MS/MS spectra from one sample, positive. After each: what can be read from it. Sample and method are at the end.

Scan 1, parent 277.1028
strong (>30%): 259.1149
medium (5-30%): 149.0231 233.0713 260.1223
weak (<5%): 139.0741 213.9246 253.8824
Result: No annotation. Eluted at 0.9 min.

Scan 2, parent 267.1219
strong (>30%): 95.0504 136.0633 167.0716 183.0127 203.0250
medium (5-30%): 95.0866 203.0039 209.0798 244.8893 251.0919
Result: Unknown. Eluted at 0.9 min.

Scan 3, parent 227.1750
strong (>30%): 227.1751 [C12H23N2O2+ precursor]
medium (5-30%): 84.0448 [C4H6NO+] 86.0969 [C5H12N+] 96.0811 [C6H10N+] 114.0915 [C6H12NO+] 116.0707 [C5H10NO2+] 118.0863 [C5H12NO2+] 167.0700 183.1128 [C9H15N2O2+] 209.1646 [C12H21N2O+]
Result: The ion is C12H23N2O2+. (p = 0.93). Eluted at 0.9 min.

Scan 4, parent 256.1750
strong (>30%): 89.0601 [C4H9O2+ from *CCOCCO] 133.0858 239.1484 [C10H23O6+]
medium (5-30%): 90.0633 134.0891 140.0680 151.0962 [C6H15O4+ from *OCCOCCOCCO] 177.1118 [C8H17O4+ from *CCOCCOCCOCCO] 240.1519
weak (<5%): 195.1223 [C8H19O5+ from *OCCOCCOCCOCCO]
Result: [M+NH4]+ of C10H22O6: pentaethylene glycol, OCCOCCOCCOCCOCCO. Class: Organooxygen compounds. (p = 0.91). Eluted at 0.9 min.
Candidates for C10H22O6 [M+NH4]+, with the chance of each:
- pentaethylene glycol, OCCOCCOCCOCCOCCO (0.91)
- something else (0.09)

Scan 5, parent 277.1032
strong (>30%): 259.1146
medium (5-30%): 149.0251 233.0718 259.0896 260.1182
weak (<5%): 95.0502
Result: No annotation. Eluted at 1.0 min.

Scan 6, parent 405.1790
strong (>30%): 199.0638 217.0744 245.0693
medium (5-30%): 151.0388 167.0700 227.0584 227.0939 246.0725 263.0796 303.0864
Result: No confident match or formula. Eluted at 1.0 min.

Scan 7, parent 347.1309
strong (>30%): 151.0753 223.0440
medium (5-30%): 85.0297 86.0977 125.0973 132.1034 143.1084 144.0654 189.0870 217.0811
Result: No annotation. Eluted at 1.0 min.

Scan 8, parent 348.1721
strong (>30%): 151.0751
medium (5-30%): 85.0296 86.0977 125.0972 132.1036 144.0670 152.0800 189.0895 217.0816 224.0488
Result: Unassigned. Eluted at 1.0 min.

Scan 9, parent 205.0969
strong (>30%): 146.0598 [C9H8NO+] 188.0703 [C11H10NO2+]
medium (5-30%): 118.0651 [C8H8N+] 144.0806 [C10H10N+] 147.0632 159.0914 [C10H11N2+] 189.0736
weak (<5%): 132.0807 [C9H10N+] 170.0597 [C11H8NO+]
Result: [M+H]+, C11H12N2O2, NC(Cc1c[nH]c2ccccc12)C(=O)O, Tryptophan [level 2] The isomer O=C(O)CNCc1c[nH]c2ccccc12 fits about as well. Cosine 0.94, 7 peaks. Eluted at 1.1 min.

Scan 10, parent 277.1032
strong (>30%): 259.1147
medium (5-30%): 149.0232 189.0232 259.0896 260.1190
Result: No confident match or formula. Eluted at 1.1 min.

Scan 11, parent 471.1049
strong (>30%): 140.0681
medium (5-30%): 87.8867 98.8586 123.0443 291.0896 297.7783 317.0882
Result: No confident match or formula. Eluted at 1.1 min.

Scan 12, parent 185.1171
strong (>30%): 85.0653 [C5H9O+] 107.0857 [C8H11+] 109.0650 [C7H9O+] 125.0597 [C7H9O2+] 125.0961 [C8H13O+] 163.9399 167.1066 [C10H15O2+] 181.9503
medium (5-30%): 123.0805 [C8H11O+] 128.9508
Result: C10H17O3+; most likely C10H16O3 as [M+H]+. No structure assigned. (p = 0.93). Eluted at 1.2 min.

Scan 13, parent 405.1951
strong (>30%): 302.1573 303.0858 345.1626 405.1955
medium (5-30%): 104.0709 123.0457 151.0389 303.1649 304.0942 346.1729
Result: No confident match or formula. Eluted at 1.3 min.

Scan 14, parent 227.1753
strong (>30%): 100.1124 [C6H14N+] 209.1645 [C12H21N2O+] 227.1750 [C12H23N2O2+ precursor]
medium (5-30%): 101.1156 123.0805 [C8H11O+]
weak (<5%): 83.0860 [C6H11+] 165.0909 210.1679
Result: The ion is C12H23N2O2+. (p = 0.98). Eluted at 1.3 min.

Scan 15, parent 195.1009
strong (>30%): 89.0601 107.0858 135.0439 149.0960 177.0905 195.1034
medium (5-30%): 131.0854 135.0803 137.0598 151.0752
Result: Unassigned. Eluted at 1.4 min.

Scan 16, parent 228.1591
strong (>30%): 100.1124 [C6H14N+]
medium (5-30%): 101.1156 116.0707 [C5H10NO2+] 123.0804 [C8H11O+] 165.0908 [C10H13O2+] 209.1644 210.1681
weak (<5%): 86.0970 [C5H12N+] 167.1062 [C10H15O2+]
Result: The ion is C12H22NO3+. (p = 0.99). Eluted at 1.4 min.

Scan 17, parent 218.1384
strong (>30%): 99.0444 [C5H7O2+] 183.1014 [C10H15O3+]
medium (5-30%): 87.0445 [C4H7O2+] 100.1124 123.0806 [C8H11O+] 127.0753 [C7H11O2+] 155.1066 [C9H15O2+] 165.0909 [C10H13O2+] 184.1050 194.9432
Result: C10H20NO4+; most likely C10H16O4 as [M+NH4]+. No structure assigned. (p = 0.97). Eluted at 1.4 min.
Candidates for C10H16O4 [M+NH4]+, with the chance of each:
- 6,9-dioxo-decanoic acid, CC(=O)CCC(=O)CCCCC(=O)O (0.17)
- something else (0.83)

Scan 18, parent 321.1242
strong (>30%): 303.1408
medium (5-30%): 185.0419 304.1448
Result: No confident match or formula. Eluted at 1.5 min.

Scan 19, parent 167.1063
strong (>30%): 81.0703 [C6H9+] 84.9601 95.0858 [C7H11+] 107.0857 [C8H11+] 109.0650 [C7H9O+] 121.1012 [C9H13+] 123.0804 [C8H11O+] 141.0544 149.0959 [C10H13O+] 167.1064 [C10H15O2+ precursor]
Result: C10H15O2+; most likely C10H14O2 as [M+H]+. No structure assigned. (p = 0.90). Eluted at 1.5 min.

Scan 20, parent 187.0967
strong (>30%): 95.0859 [C7H11+] 115.0391 [C5H7O3+] 123.0805 [C8H11O+] 151.0752 [C9H11O2+]
medium (5-30%): 81.0704 [C6H9+] 129.0908 [C7H13O2+] 141.0906 [C8H13O2+] 163.9399 169.0856 [C9H13O3+] 181.9505
Result: The ion is C9H15O4+. (p = 1.00). Eluted at 1.5 min.

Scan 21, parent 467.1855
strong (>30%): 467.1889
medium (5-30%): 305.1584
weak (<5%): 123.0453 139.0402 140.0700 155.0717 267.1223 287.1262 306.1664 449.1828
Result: Unknown. Eluted at 1.5 min.

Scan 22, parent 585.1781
strong (>30%): 123.0440 [C7H7O2+] 139.0388 [C7H7O3+] 291.0858 [C15H15O6+]
medium (5-30%): 140.0425 147.0440 [C9H7O2+] 165.0543 [C9H9O3+] 207.0679 292.0946
weak (<5%): 124.0490 163.0405
Result: The ion is C26H33O15+. (p = 1.00). Eluted at 1.5 min.

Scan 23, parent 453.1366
strong (>30%): 123.0441 [C7H7O2+] 139.0388 [C7H7O3+]
medium (5-30%): 85.0297 140.0421 147.0441 [C9H7O2+] 165.0546 [C9H9O3+] 273.0801 291.0858 [C15H15O6+]
weak (<5%): 207.0668
Result: C21H25O11+; most likely C21H24O11 as [M+H]+. No structure assigned. Class: Flavonoids. (p = 0.98). Eluted at 1.5 min.
Candidates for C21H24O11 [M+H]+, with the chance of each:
- Catechin 7-O-glucopyranoside, OCC1OC(Oc2cc(O)c3c(c2)OC(c2ccc(O)c(O)c2)C(O)C3)C(O)C(O)C1O (0.50)
- Catechin-5-O-glucoside, OCC1OC(Oc2cc(O)cc3c2CC(O)C(c2ccc(O)c(O)c2)O3)C(O)C(O)C1O (0.17)
- Catechin 4'-O-glucopyranoside, OCC1OC(Oc2ccc(C3Oc4cc(O)cc(O)c4CC3O)cc2O)C(O)C(O)C1O (0.07)
- Catechin 3'-glucoside, OCC1OC(Oc2cc(C3Oc4cc(O)cc(O)c4CC3O)ccc2O)C(O)C(O)C1O (0.05)
- something else (0.21)

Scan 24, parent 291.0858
strong (>30%): 123.0441 [C7H7O2+] 139.0388 [C7H7O3+]
medium (5-30%): 140.0421 147.0439 [C9H7O2+] 165.0545 [C9H9O3+] 207.0649 [C11H11O4+] 291.0856 [C15H15O6+ precursor]
weak (<5%): 124.0473 161.0597 [C10H9O2+]
Result: Putatively epicatechin (C15H14O6, [M+H]+): Oc1cc(O)c2c(c1)OC(c1ccc(O)c(O)c1)C(O)C2 The isomer 3`,4,4`,5,7-Pentahydroxyflavan (Oc1cc(O)c2c(c1)OC(c1ccc(O)c(O)c1)CC2O) fits about as well. May be an in-source fragment of scan 22. Eluted at 1.5 min.

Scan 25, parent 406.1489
strong (>30%): 151.0388 [C8H7O3+] 303.0857 [C16H15O6+]
medium (5-30%): 87.0444 [C4H7O2+] 104.0708 [C4H10NO2+] 123.0439 [C7H7O2+] 139.0387 [C7H7O3+] 181.0495 [C9H9O4+] 193.0493 [C10H9O4+] 304.0892 347.1668
Result: C20H24NO8+; most likely C20H23NO8 as [M+H]+. No structure assigned. (p = 0.95). Eluted at 1.6 min.
Candidates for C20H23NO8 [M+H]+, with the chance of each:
- O=C(O)CCCNCc1c(O)cc(O)c2c1OC(c1ccc(O)c(O)c1)C(O)C2 (in silico) (0.20)
- something else (0.80)

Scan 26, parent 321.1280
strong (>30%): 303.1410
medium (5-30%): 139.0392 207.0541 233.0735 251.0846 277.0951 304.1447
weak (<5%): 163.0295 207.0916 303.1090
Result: No annotation. Eluted at 1.6 min.

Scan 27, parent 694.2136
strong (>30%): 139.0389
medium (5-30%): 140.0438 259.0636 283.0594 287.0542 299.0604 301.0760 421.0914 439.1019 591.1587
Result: Unassigned. Eluted at 1.6 min.

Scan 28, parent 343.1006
strong (>30%): 89.0602 [C4H9O2+] 181.0494 [C9H9O4+]
medium (5-30%): 81.0340 [C5H5O+] 123.0441 [C7H7O2+] 133.0859 165.0545 [C9H9O3+] 177.1118 182.0528 193.0494 [C10H9O4+] 283.1747
Result: The ion is C15H19O9+. (p = 0.99). Eluted at 1.6 min.

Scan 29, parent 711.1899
strong (>30%): 123.0441 [C7H7O2+] 127.0390 [C6H7O3+] 139.0388 [C7H7O3+] 163.0388 [C9H7O3+] 247.0596 [C13H11O5+] 289.0698 [C15H13O6+] 291.0854 [C15H15O6+] 409.0912 [C22H17O8+]
medium (5-30%): 271.0596 [C15H11O5+] 287.0540 [C15H11O6+]
Result: C35H35O16+; most likely C35H34O16 as [M+H]+. No structure assigned. Class: Flavonoids. (p = 0.98). Eluted at 1.6 min.
Candidates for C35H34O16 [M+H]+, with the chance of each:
- Oc1cc(O)c2c(c1)OC(c1ccc(O)c(O)c1)C(OC1OCC(O)C(O)C1O)C2c1c(O)cc(O)c2c1OC(c1ccc(O)c(O)c1)C(O)C2 (in silico) (0.16)
- Oc1cc(O)c2c(c1)OC(c1ccc(O)c(O)c1)C(O)C2c1c(OC2OCC(O)C(O)C2O)cc(O)c2c1OC(c1ccc(O)c(O)c1)C(O)C2 (0.06)
- something else (0.78)

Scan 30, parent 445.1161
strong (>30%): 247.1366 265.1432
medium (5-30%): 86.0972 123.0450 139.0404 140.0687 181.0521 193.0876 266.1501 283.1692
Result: Not annotated. Eluted at 1.6 min.

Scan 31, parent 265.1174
strong (>30%): 130.0499 [C5H8NO3+ from *C(CCC(N)=O)C(=O)O]
medium (5-30%): 84.0449 [C4H6NO+] 91.0547 [C7H7+ benzyl/tropylium] 129.0658 [C5H9N2O2+] 131.0534 136.0756 [C8H10NO+ from *NC(=O)Cc1ccccc1] 147.0782
weak (<5%): 83.0608 [C4H7N2+] 89.0602
Result: Putatively Phenylacetylglutamine (C13H16N2O4, [M+H]+): NC(=O)CCC(NC(=O)Cc1ccccc1)C(=O)O. Eluted at 1.7 min.

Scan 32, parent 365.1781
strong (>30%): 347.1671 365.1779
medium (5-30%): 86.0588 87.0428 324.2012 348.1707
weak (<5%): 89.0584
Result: No annotation. Eluted at 1.7 min.

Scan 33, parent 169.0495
strong (>30%): 109.0286 [C6H5O2+] 141.0545 [C7H9O3+] 169.0493 [C8H9O4+ precursor]
medium (5-30%): 81.0704 [C6H9+] 109.0650 111.0442 [C6H7O2+] 123.0805 126.0311 [C6H6O3+•] 142.0578 151.0752
Result: The ion is C8H9O4+. (p = 1.00). Eluted at 1.7 min.

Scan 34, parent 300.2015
strong (>30%): 89.0602 [C4H9O2+ from *CCOCCO] 133.0859 283.1747 [C12H27O7+]
medium (5-30%): 90.0635 177.1120 284.1782
weak (<5%): 134.0893 239.1489 [C10H23O6+ from *OCCOCCOCCOCCOCCO]
Result: [M+NH4]+ of C12H26O7: Hexaethylene glycol, OCCOCCOCCOCCOCCOCCO. Class: Organooxygen compounds. (p = 0.94). Eluted at 1.7 min.
Candidates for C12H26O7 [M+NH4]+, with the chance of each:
- Hexaethylene glycol, OCCOCCOCCOCCOCCOCCO (0.94)
- something else (0.06)

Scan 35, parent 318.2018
strong (>30%): 116.0708 [C5H10NO2+] 200.1028 [C8H14N3O3+]
medium (5-30%): 85.0401 [C3H5N2O+] 113.0711 [C5H9N2O+] 137.0707 [C7H9N2O+] 159.0762 [C6H11N2O3+] 182.0923 261.1304 300.1913 [C14H26N3O4+] 318.2009 [C14H28N3O5+ precursor]
Result: Best ion formula, uncertain: C14H28N3O5+. (p = 0.61). Eluted at 1.7 min.

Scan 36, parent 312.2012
strong (>30%): 87.0445 [C4H7O2+] 89.0602 [C4H9O2+] 103.0392 [C4H7O3+] 133.0858 181.0835 239.1486 [C10H23O6+] 297.1544 312.2003 [C13H30NO7+ precursor]
medium (5-30%): 101.0599 [C5H9O2+] 177.1121 [C8H17O4+]
Result: C13H30NO7+; most likely C13H26O7 as [M+NH4]+. No structure assigned. (p = 0.91). Eluted at 1.7 min.

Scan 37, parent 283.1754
strong (>30%): 89.0602 [C4H9O2+] 133.0859 239.1485 [C10H23O6+]
medium (5-30%): 177.1120 [C8H17O4+] 225.0903 253.0854 265.1411
weak (<5%): 225.1100 267.1414 283.1743 [C12H27O7+ precursor]
Result: Level 3: C12H26O7 | [M+H]+ | Hexaethylene glycol or isomer | OCCOCCOCCOCCOCCOCCO. Class: Organooxygen compounds. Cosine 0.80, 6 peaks. May be an in-source fragment of scan 34. Eluted at 1.7 min.

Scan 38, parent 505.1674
strong (>30%): 203.0523 [C6H12NaO6+] 505.1671 [C23H30NaO11+ precursor]
medium (5-30%): 89.0602 133.0858 137.0596 [C8H9O2+] 185.0806 204.0589 325.1041 [C17H18NaO5+] 327.2001
weak (<5%): 139.0405
Result: Tentative: Hovetrichoside A (C23H30O11, [M+Na]+), COc1cc(C(CO)C(OC2OC(CO)C(O)C(O)C2O)c2ccc(O)c(OC)c2)ccc1O, or a close isomer. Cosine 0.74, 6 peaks. Eluted at 1.7 min.

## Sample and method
Listed for the study as a whole: Homo sapiens, environmental samples
Instrument: Orbitrap (Q-Exactive)
Study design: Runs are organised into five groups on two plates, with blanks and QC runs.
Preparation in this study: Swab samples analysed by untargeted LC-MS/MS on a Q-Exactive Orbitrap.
Sample: material: swab
